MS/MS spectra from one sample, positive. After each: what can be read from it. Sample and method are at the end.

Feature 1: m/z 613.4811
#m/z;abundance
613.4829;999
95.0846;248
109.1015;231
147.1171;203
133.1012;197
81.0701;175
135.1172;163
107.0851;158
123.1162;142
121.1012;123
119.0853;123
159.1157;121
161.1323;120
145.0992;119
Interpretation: Likely formula C39H64O5 ([M+H]+, ion C39H65O5+). Class: Glycerolipids. Retention 23.3 min.
Peak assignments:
m/z 81.0701 C6H9+
m/z 95.0846 C7H11+
m/z 107.0851 C8H11+
m/z 109.1015 C8H13+
m/z 119.0853 C9H11+
m/z 121.1012 C9H13+
m/z 123.1162 C9H15+
m/z 133.1012 C10H13+
m/z 135.1172 C10H15+
m/z 147.1171 C11H15+
m/z 159.1157 C12H15+
m/z 161.1323 C12H17+
m/z 613.4829 C39H65O5+ (precursor)

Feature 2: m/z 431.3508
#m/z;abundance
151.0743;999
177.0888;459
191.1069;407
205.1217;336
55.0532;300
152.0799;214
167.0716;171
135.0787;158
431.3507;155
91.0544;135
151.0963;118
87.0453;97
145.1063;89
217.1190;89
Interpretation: Ion formula C28H47O3+; adduct and structure open. Retention 24.3 min.
Peak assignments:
m/z 55.0532 C4H7+
m/z 91.0544 C7H7+
m/z 151.0743 C9H11O2+
m/z 191.1069 C12H15O2+
m/z 205.1217 C13H17O2+
m/z 431.3507 C28H47O3+ (precursor)

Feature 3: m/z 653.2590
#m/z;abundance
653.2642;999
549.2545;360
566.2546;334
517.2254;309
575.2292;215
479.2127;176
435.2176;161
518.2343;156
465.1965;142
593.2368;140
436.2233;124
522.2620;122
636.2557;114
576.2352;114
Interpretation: No confident match or formula. Retention 24.1 min.

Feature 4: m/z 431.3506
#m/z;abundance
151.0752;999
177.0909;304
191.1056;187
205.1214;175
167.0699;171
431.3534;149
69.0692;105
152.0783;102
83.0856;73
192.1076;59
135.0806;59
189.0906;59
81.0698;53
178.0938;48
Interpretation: Ion formula C28H47O3+; adduct and structure open. Class: Prenol lipids. Retention 24.4 min.
Peak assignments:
m/z 69.0692 C5H9+
m/z 81.0698 C6H9+
m/z 83.0856 C6H11+
m/z 135.0806 C9H11O+
m/z 151.0752 C9H11O2+
m/z 167.0699 C9H11O3+
m/z 177.0909 C11H13O2+
m/z 189.0906 C12H13O2+
m/z 191.1056 C12H15O2+
m/z 205.1214 C13H17O2+
m/z 431.3534 C28H47O3+ (precursor)

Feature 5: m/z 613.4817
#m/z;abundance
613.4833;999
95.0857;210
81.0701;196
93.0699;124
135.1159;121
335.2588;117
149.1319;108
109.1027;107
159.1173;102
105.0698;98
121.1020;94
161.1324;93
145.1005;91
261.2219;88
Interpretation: Ion formula C39H65O5+; adduct and structure open. Class: Glycerolipids. Retention 23.5 min.
Peak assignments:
m/z 81.0701 C6H9+
m/z 93.0699 C7H9+
m/z 95.0857 C7H11+
m/z 105.0698 C8H9+
m/z 121.1020 C9H13+
m/z 135.1159 C10H15+
m/z 145.1005 C11H13+
m/z 149.1319 C11H17+
m/z 159.1173 C12H15+
m/z 161.1324 C12H17+
m/z 261.2219 C18H29O+
m/z 335.2588 C21H35O3+
m/z 613.4833 C39H65O5+ (precursor)

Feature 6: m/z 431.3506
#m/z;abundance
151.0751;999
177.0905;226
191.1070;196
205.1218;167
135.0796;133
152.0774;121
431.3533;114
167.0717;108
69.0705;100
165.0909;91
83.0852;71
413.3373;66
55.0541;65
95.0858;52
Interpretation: Ion formula C28H47O3+; adduct and structure open. Class: Prenol lipids. Retention 24.4 min.
Peak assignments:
m/z 55.0541 C4H7+
m/z 69.0705 C5H9+
m/z 83.0852 C6H11+
m/z 95.0858 C7H11+
m/z 135.0796 C9H11O+
m/z 151.0751 C9H11O2+
m/z 165.0909 C10H13O2+
m/z 177.0905 C11H13O2+
m/z 191.1070 C12H15O2+
m/z 205.1218 C13H17O2+
m/z 431.3533 C28H47O3+ (precursor)

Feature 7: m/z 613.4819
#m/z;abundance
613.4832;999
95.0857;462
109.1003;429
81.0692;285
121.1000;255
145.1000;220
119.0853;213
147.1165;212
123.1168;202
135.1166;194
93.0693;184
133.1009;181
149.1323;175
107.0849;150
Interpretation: Likely formula C39H64O5 ([M+H]+, ion C39H65O5+). Class: Glycerolipids. Retention 23.3 min.
Peak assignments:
m/z 81.0692 C6H9+
m/z 93.0693 C7H9+
m/z 95.0857 C7H11+
m/z 107.0849 C8H11+
m/z 109.1003 C8H13+
m/z 119.0853 C9H11+
m/z 123.1168 C9H15+
m/z 133.1009 C10H13+
m/z 135.1166 C10H15+
m/z 147.1165 C11H15+
m/z 149.1323 C11H17+
m/z 613.4832 C39H65O5+ (precursor)

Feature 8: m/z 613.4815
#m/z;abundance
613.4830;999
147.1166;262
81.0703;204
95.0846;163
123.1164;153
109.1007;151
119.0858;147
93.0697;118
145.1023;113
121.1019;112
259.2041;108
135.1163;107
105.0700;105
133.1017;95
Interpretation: Likely formula C39H64O5 ([M+H]+, ion C39H65O5+). Class: Glycerolipids. Retention 23.5 min.
Peak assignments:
m/z 81.0703 C6H9+
m/z 93.0697 C7H9+
m/z 95.0846 C7H11+
m/z 105.0700 C8H9+
m/z 109.1007 C8H13+
m/z 119.0858 C9H11+
m/z 121.1019 C9H13+
m/z 123.1164 C9H15+
m/z 133.1017 C10H13+
m/z 135.1163 C10H15+
m/z 147.1166 C11H15+
m/z 613.4830 C39H65O5+ (precursor)

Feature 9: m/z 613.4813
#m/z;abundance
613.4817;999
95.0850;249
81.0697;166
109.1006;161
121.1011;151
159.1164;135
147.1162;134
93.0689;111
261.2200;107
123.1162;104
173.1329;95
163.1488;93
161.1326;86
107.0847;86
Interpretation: Likely formula C39H64O5 ([M+H]+, ion C39H65O5+). Class: Glycerolipids. Retention 24.0 min.
Peak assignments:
m/z 81.0697 C6H9+
m/z 93.0689 C7H9+
m/z 95.0850 C7H11+
m/z 107.0847 C8H11+
m/z 109.1006 C8H13+
m/z 121.1011 C9H13+
m/z 123.1162 C9H15+
m/z 147.1162 C11H15+
m/z 159.1164 C12H15+
m/z 161.1326 C12H17+
m/z 163.1488 C12H19+
m/z 173.1329 C13H17+
m/z 261.2200 C18H29O+
m/z 613.4817 C39H65O5+ (precursor)

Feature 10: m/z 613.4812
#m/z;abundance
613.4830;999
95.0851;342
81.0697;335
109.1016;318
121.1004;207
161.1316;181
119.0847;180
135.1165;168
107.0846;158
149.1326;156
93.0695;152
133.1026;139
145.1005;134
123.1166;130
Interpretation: Likely formula C39H64O5 ([M+H]+, ion C39H65O5+). Class: Glycerolipids. Retention 23.3 min.
Peak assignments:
m/z 81.0697 C6H9+
m/z 93.0695 C7H9+
m/z 95.0851 C7H11+
m/z 107.0846 C8H11+
m/z 109.1016 C8H13+
m/z 119.0847 C9H11+
m/z 121.1004 C9H13+
m/z 123.1166 C9H15+
m/z 135.1165 C10H15+
m/z 145.1005 C11H13+
m/z 149.1326 C11H17+
m/z 161.1316 C12H17+
m/z 613.4830 C39H65O5+ (precursor)

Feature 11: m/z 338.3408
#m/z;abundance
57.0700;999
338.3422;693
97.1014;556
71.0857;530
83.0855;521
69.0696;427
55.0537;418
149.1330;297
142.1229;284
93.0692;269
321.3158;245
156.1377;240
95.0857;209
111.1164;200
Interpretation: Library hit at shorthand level: FA 22:1 amide | C22H43NO | [M+H]+. Compound class: fatty acid amide. Retention 24.1 min.
Peak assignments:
m/z 55.0537 C4H7+
m/z 57.0700 C4H9+
m/z 69.0696 C5H9+
m/z 71.0857 C5H11+
m/z 83.0855 C6H11+
m/z 93.0692 C7H9+
m/z 95.0857 C7H11+
m/z 97.1014 C7H13+
m/z 111.1164 C8H15+
m/z 142.1229 C8H16NO+
m/z 149.1330 C11H17+
m/z 156.1377 C9H18NO+
m/z 321.3158 C22H41O+
m/z 338.3422 C22H44NO+ (precursor)

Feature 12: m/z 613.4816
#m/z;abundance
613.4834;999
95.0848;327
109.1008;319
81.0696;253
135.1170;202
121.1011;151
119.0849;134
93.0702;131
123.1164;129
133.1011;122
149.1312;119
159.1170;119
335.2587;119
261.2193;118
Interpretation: Likely formula C39H64O5 ([M+H]+, ion C39H65O5+). Class: Glycerolipids. Retention 24.0 min.
Peak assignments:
m/z 81.0696 C6H9+
m/z 93.0702 C7H9+
m/z 95.0848 C7H11+
m/z 109.1008 C8H13+
m/z 119.0849 C9H11+
m/z 121.1011 C9H13+
m/z 123.1164 C9H15+
m/z 133.1011 C10H13+
m/z 135.1170 C10H15+
m/z 159.1170 C12H15+
m/z 335.2587 C21H35O3+
m/z 613.4834 C39H65O5+ (precursor)

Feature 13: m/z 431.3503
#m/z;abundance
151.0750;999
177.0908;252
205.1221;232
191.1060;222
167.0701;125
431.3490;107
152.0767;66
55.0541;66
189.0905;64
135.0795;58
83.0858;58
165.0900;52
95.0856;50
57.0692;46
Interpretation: Tentative composition C28H47O3+. Class: Prenol lipids. Retention 24.4 min.
Peak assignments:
m/z 55.0541 C4H7+
m/z 57.0692 C4H9+
m/z 83.0858 C6H11+
m/z 95.0856 C7H11+
m/z 135.0795 C9H11O+
m/z 151.0750 C9H11O2+
m/z 165.0900 C10H13O2+
m/z 167.0701 C9H11O3+
m/z 177.0908 C11H13O2+
m/z 189.0905 C12H13O2+
m/z 191.1060 C12H15O2+
m/z 205.1221 C13H17O2+
m/z 431.3490 C28H47O3+ (precursor)

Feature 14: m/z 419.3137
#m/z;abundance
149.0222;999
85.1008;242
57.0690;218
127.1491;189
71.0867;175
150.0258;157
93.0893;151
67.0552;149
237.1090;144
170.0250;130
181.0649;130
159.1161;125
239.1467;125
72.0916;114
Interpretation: Ion formula C26H43O4+; adduct and structure open. Class: Benzene and substituted derivatives. Retention 23.5 min.
Candidates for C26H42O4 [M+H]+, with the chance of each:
Maxacalcitol, C=C1C(=CC=C2CCCC3(C)C2CCC3C(C)OCCC(C)(C)O)CC(O)CC1O (0.12)
Diisononyl phthalate, CC(C)CCCCCCOC(=O)c1ccccc1C(=O)OCCCCCCC(C)C (0.09)
bis(4,6-dimethylheptyl) benzene-1,2-dicarboxylate, CC(C)CC(C)CCCOC(=O)c1ccccc1C(=O)OCCCC(C)CC(C)C (0.05)
Octyl decyl phthalate, CCCCCCCCCCOC(=O)c1ccccc1C(=O)OCCCCCCCC (0.03)
other (0.71)
Peak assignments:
m/z 57.0690 C4H9+
m/z 67.0552 C5H7+
m/z 85.1008 C6H13+
m/z 149.0222 C8H5O3+
m/z 159.1161 C12H15+
m/z 181.0649 C13H9O+

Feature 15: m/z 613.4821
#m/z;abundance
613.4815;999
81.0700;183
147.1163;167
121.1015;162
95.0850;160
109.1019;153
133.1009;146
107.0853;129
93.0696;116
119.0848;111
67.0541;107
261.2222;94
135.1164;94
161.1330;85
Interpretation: Ion formula C39H65O5+; adduct and structure open. Class: Glycerolipids. Retention 23.8 min.
Peak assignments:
m/z 67.0541 C5H7+
m/z 81.0700 C6H9+
m/z 93.0696 C7H9+
m/z 95.0850 C7H11+
m/z 107.0853 C8H11+
m/z 109.1019 C8H13+
m/z 119.0848 C9H11+
m/z 121.1015 C9H13+
m/z 133.1009 C10H13+
m/z 135.1164 C10H15+
m/z 147.1163 C11H15+
m/z 161.1330 C12H17+
m/z 261.2222 C18H29O+
m/z 613.4815 C39H65O5+ (precursor)

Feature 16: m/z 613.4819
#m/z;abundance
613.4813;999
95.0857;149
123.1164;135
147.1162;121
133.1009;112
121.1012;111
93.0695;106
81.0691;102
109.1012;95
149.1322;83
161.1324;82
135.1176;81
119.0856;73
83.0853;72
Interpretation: Ion formula C39H65O5+; adduct and structure open. Class: Glycerolipids. Retention 23.8 min.
Peak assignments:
m/z 81.0691 C6H9+
m/z 83.0853 C6H11+
m/z 93.0695 C7H9+
m/z 95.0857 C7H11+
m/z 109.1012 C8H13+
m/z 119.0856 C9H11+
m/z 121.1012 C9H13+
m/z 123.1164 C9H15+
m/z 133.1009 C10H13+
m/z 135.1176 C10H15+
m/z 147.1162 C11H15+
m/z 149.1322 C11H17+
m/z 161.1324 C12H17+
m/z 613.4813 C39H65O5+ (precursor)

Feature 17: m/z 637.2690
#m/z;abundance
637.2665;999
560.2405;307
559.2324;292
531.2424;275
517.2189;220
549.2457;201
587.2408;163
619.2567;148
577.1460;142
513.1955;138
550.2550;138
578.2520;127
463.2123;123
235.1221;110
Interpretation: Best formula C31H34F2N8O5 as [M+H]+; not identified further. Retention 24.2 min.
Peak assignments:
m/z 513.1955 C26H27F2N4O5+
m/z 517.2189 C27H29N6O5+
m/z 549.2457 C31H31N7O3+•
m/z 578.2520 C29H33FN7O5+
m/z 587.2408 C31H32FN6O5+
m/z 619.2567 C31H33F2N8O4+

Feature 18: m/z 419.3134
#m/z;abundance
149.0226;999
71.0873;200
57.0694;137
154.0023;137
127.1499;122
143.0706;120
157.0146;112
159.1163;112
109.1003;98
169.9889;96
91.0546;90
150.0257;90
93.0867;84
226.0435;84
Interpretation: Ion formula C26H43O4+; adduct and structure open. Class: Benzene and substituted derivatives. Retention 23.6 min.
Candidates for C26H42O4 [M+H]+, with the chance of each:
Diisononyl phthalate, CC(C)CCCCCCOC(=O)c1ccccc1C(=O)OCCCCCCC(C)C (0.26)
Octyl decyl phthalate, CCCCCCCCCCOC(=O)c1ccccc1C(=O)OCCCCCCCC (0.04)
Dinonyl phthalate, CCCCCCCCCOC(=O)c1ccccc1C(=O)OCCCCCCCCC (0.04)
other (0.66)
Peak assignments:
m/z 57.0694 C4H9+
m/z 91.0546 C7H7+
m/z 109.1003 C8H13+
m/z 143.0706 C7H11O3+
m/z 149.0226 C8H5O3+
m/z 159.1163 C12H15+

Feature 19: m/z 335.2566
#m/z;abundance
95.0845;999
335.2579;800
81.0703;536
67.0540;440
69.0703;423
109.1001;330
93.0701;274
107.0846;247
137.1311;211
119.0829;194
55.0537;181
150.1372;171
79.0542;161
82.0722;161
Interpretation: Ion formula C21H35O3+; adduct and structure open. Retention 23.3 min.
Peak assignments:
m/z 55.0537 C4H7+
m/z 67.0540 C5H7+
m/z 69.0703 C5H9+
m/z 79.0542 C6H7+
m/z 81.0703 C6H9+
m/z 93.0701 C7H9+
m/z 95.0845 C7H11+
m/z 107.0846 C8H11+
m/z 109.1001 C8H13+
m/z 335.2579 C21H35O3+ (precursor)

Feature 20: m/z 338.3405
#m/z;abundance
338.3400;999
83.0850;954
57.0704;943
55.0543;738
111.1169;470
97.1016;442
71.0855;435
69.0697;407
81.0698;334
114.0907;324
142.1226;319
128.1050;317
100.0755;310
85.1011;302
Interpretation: Likely formula C22H43NO ([M+H]+, ion C22H44NO+). Class: Fatty Acyls. Retention 24.1 min.
Peak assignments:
m/z 55.0543 C4H7+
m/z 57.0704 C4H9+
m/z 69.0697 C5H9+
m/z 71.0855 C5H11+
m/z 81.0698 C6H9+
m/z 83.0850 C6H11+
m/z 85.1011 C6H13+
m/z 97.1016 C7H13+
m/z 100.0755 C5H10NO+
m/z 111.1169 C8H15+
m/z 114.0907 C6H12NO+
m/z 142.1226 C8H16NO+
m/z 338.3400 C22H44NO+ (precursor)

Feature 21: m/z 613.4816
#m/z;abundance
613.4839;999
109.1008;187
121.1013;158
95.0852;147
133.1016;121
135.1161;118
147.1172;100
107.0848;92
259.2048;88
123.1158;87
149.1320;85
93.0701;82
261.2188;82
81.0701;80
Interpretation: Ion formula C39H65O5+; adduct and structure open. Class: Glycerolipids. Retention 24.2 min.
Peak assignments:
m/z 81.0701 C6H9+
m/z 93.0701 C7H9+
m/z 95.0852 C7H11+
m/z 107.0848 C8H11+
m/z 109.1008 C8H13+
m/z 121.1013 C9H13+
m/z 123.1158 C9H15+
m/z 133.1016 C10H13+
m/z 135.1161 C10H15+
m/z 147.1172 C11H15+
m/z 149.1320 C11H17+
m/z 259.2048 C18H27O+
m/z 613.4839 C39H65O5+ (precursor)

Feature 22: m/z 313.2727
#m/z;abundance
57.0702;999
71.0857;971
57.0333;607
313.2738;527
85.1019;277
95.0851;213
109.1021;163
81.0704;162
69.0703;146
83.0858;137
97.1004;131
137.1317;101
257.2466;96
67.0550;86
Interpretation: Ion formula C19H37O3+; adduct and structure open. Class: Glycerolipids. Retention 24.1 min.
Peak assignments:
m/z 57.0333 C3H5O+
m/z 57.0702 C4H9+
m/z 67.0550 C5H7+
m/z 69.0703 C5H9+
m/z 71.0857 C5H11+
m/z 81.0704 C6H9+
m/z 83.0858 C6H11+
m/z 85.1019 C6H13+
m/z 95.0851 C7H11+
m/z 97.1004 C7H13+
m/z 137.1317 C10H17+
m/z 257.2466 C16H33O2+
m/z 313.2738 C19H37O3+ (precursor)

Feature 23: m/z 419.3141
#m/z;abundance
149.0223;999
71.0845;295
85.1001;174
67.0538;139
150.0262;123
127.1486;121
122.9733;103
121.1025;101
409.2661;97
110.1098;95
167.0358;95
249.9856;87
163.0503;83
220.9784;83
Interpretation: Ion formula C26H43O4+; adduct and structure open. Class: Benzene and substituted derivatives. Retention 23.8 min.
Candidates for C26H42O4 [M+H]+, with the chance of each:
Diisononyl phthalate, CC(C)CCCCCCOC(=O)c1ccccc1C(=O)OCCCCCCC(C)C (0.07)
bis(4,5-dimethylheptyl) benzene-1,2-dicarboxylate, CCC(C)C(C)CCCOC(=O)c1ccccc1C(=O)OCCCC(C)C(C)CC (0.04)
Octyl decyl phthalate, CCCCCCCCCCOC(=O)c1ccccc1C(=O)OCCCCCCCC (0.04)
other (0.85)
Peak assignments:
m/z 67.0538 C5H7+
m/z 71.0845 C5H11+
m/z 127.1486 C9H19+
m/z 149.0223 C8H5O3+

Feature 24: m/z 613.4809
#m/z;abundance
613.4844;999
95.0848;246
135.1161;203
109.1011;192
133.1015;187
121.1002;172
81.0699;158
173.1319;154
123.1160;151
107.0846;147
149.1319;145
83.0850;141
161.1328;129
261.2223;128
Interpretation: Likely formula C39H64O5 ([M+H]+, ion C39H65O5+). Class: Glycerolipids. Retention 23.1 min.
Peak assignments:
m/z 81.0699 C6H9+
m/z 83.0850 C6H11+
m/z 95.0848 C7H11+
m/z 107.0846 C8H11+
m/z 109.1011 C8H13+
m/z 121.1002 C9H13+
m/z 123.1160 C9H15+
m/z 133.1015 C10H13+
m/z 135.1161 C10H15+
m/z 149.1319 C11H17+
m/z 161.1328 C12H17+
m/z 173.1319 C13H17+
m/z 613.4844 C39H65O5+ (precursor)

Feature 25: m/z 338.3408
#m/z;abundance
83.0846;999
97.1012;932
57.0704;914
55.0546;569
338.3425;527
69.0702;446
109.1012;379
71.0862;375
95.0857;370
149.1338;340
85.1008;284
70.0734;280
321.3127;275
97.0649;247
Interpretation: Likely formula C22H43NO ([M+H]+, ion C22H44NO+). Class: Fatty Acyls. Retention 23.9 min.
Peak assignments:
m/z 55.0546 C4H7+
m/z 57.0704 C4H9+
m/z 69.0702 C5H9+
m/z 71.0862 C5H11+
m/z 83.0846 C6H11+
m/z 85.1008 C6H13+
m/z 95.0857 C7H11+
m/z 97.0649 C6H9O+
m/z 97.1012 C7H13+
m/z 109.1012 C8H13+
m/z 338.3425 C22H44NO+ (precursor)

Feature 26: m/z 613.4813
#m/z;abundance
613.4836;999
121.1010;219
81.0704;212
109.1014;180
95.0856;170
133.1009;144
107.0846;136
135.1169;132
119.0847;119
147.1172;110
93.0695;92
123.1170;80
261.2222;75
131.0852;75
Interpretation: Ion formula C39H65O5+; adduct and structure open. Class: Glycerolipids. Retention 24.2 min.
Peak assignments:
m/z 81.0704 C6H9+
m/z 93.0695 C7H9+
m/z 95.0856 C7H11+
m/z 107.0846 C8H11+
m/z 109.1014 C8H13+
m/z 119.0847 C9H11+
m/z 121.1010 C9H13+
m/z 123.1170 C9H15+
m/z 131.0852 C10H11+
m/z 133.1009 C10H13+
m/z 135.1169 C10H15+
m/z 147.1172 C11H15+
m/z 261.2222 C18H29O+
m/z 613.4836 C39H65O5+ (precursor)

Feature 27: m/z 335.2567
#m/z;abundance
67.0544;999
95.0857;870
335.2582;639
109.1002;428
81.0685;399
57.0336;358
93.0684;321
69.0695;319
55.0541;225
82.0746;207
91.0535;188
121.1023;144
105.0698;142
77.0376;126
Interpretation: Ion formula C21H35O3+; adduct and structure open. Retention 23.2 min.
Peak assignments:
m/z 55.0541 C4H7+
m/z 57.0336 C3H5O+
m/z 67.0544 C5H7+
m/z 69.0695 C5H9+
m/z 77.0376 C6H5+
m/z 91.0535 C7H7+
m/z 95.0857 C7H11+
m/z 105.0698 C8H9+
m/z 109.1002 C8H13+
m/z 335.2582 C21H35O3+ (precursor)

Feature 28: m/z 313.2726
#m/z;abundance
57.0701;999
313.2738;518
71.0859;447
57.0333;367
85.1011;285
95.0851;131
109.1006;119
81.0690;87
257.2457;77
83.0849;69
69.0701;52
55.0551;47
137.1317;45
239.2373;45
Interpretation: Ion formula C19H37O3+; adduct and structure open. Class: Glycerolipids. Retention 24.1 min.
Peak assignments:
m/z 55.0551 C4H7+
m/z 57.0333 C3H5O+
m/z 57.0701 C4H9+
m/z 69.0701 C5H9+
m/z 71.0859 C5H11+
m/z 81.0690 C6H9+
m/z 83.0849 C6H11+
m/z 85.1011 C6H13+
m/z 95.0851 C7H11+
m/z 109.1006 C8H13+
m/z 137.1317 C10H17+
m/z 239.2373 C16H31O+
m/z 313.2738 C19H37O3+ (precursor)

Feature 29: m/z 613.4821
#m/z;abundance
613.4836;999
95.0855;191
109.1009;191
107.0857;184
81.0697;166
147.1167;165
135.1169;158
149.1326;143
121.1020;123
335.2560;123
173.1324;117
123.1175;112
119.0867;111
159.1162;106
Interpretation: Ion formula C39H65O5+; adduct and structure open. Class: Glycerolipids. Retention 24.2 min.
Peak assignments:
m/z 81.0697 C6H9+
m/z 95.0855 C7H11+
m/z 107.0857 C8H11+
m/z 109.1009 C8H13+
m/z 121.1020 C9H13+
m/z 123.1175 C9H15+
m/z 135.1169 C10H15+
m/z 147.1167 C11H15+
m/z 149.1326 C11H17+
m/z 159.1162 C12H15+
m/z 173.1324 C13H17+
m/z 613.4836 C39H65O5+ (precursor)

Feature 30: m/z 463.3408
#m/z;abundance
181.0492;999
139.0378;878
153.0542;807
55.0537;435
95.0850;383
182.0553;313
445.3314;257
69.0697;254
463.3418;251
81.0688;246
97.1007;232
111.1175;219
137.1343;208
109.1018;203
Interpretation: Ion formula C28H47O5+; adduct and structure open. Retention 24.6 min.
Peak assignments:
m/z 55.0537 C4H7+
m/z 69.0697 C5H9+
m/z 81.0688 C6H9+
m/z 95.0850 C7H11+
m/z 97.1007 C7H13+
m/z 109.1018 C8H13+
m/z 111.1175 C8H15+
m/z 153.0542 C8H9O3+
m/z 181.0492 C9H9O4+
m/z 445.3314 C28H45O4+
m/z 463.3418 C28H47O5+ (precursor)

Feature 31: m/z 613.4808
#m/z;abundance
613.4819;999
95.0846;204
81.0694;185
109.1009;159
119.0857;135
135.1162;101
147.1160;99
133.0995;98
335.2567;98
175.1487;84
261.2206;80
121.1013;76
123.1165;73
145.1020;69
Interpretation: Likely formula C39H64O5 ([M+H]+, ion C39H65O5+). Class: Glycerolipids. Retention 23.1 min.
Peak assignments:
m/z 81.0694 C6H9+
m/z 95.0846 C7H11+
m/z 109.1009 C8H13+
m/z 119.0857 C9H11+
m/z 121.1013 C9H13+
m/z 123.1165 C9H15+
m/z 135.1162 C10H15+
m/z 145.1020 C11H13+
m/z 147.1160 C11H15+
m/z 175.1487 C13H19+
m/z 261.2206 C18H29O+
m/z 335.2567 C21H35O3+
m/z 613.4819 C39H65O5+ (precursor)

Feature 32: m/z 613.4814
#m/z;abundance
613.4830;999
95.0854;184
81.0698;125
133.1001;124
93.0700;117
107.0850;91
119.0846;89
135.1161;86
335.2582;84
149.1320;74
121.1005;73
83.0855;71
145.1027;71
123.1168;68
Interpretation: Likely formula C39H64O5 ([M+H]+, ion C39H65O5+). Class: Glycerolipids. Retention 23.8 min.
Peak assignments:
m/z 81.0698 C6H9+
m/z 83.0855 C6H11+
m/z 93.0700 C7H9+
m/z 95.0854 C7H11+
m/z 107.0850 C8H11+
m/z 119.0846 C9H11+
m/z 121.1005 C9H13+
m/z 123.1168 C9H15+
m/z 133.1001 C10H13+
m/z 135.1161 C10H15+
m/z 149.1320 C11H17+
m/z 335.2582 C21H35O3+
m/z 613.4830 C39H65O5+ (precursor)

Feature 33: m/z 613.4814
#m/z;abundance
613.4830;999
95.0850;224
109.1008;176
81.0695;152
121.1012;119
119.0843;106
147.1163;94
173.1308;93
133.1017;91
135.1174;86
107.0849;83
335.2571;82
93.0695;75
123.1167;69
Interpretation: Likely formula C39H64O5 ([M+H]+, ion C39H65O5+). Class: Glycerolipids. Retention 23.1 min.
Peak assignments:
m/z 81.0695 C6H9+
m/z 93.0695 C7H9+
m/z 95.0850 C7H11+
m/z 107.0849 C8H11+
m/z 109.1008 C8H13+
m/z 121.1012 C9H13+
m/z 123.1167 C9H15+
m/z 133.1017 C10H13+
m/z 135.1174 C10H15+
m/z 147.1163 C11H15+
m/z 335.2571 C21H35O3+
m/z 613.4830 C39H65O5+ (precursor)

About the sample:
Acquired on: Bruker Daltonics maXis series
Preparation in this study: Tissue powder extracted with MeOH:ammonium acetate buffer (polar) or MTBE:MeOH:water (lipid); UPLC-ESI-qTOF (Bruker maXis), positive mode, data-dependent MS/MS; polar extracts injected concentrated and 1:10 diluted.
Method: concentrated injection, positive mode
Run type: pooled QC
Project: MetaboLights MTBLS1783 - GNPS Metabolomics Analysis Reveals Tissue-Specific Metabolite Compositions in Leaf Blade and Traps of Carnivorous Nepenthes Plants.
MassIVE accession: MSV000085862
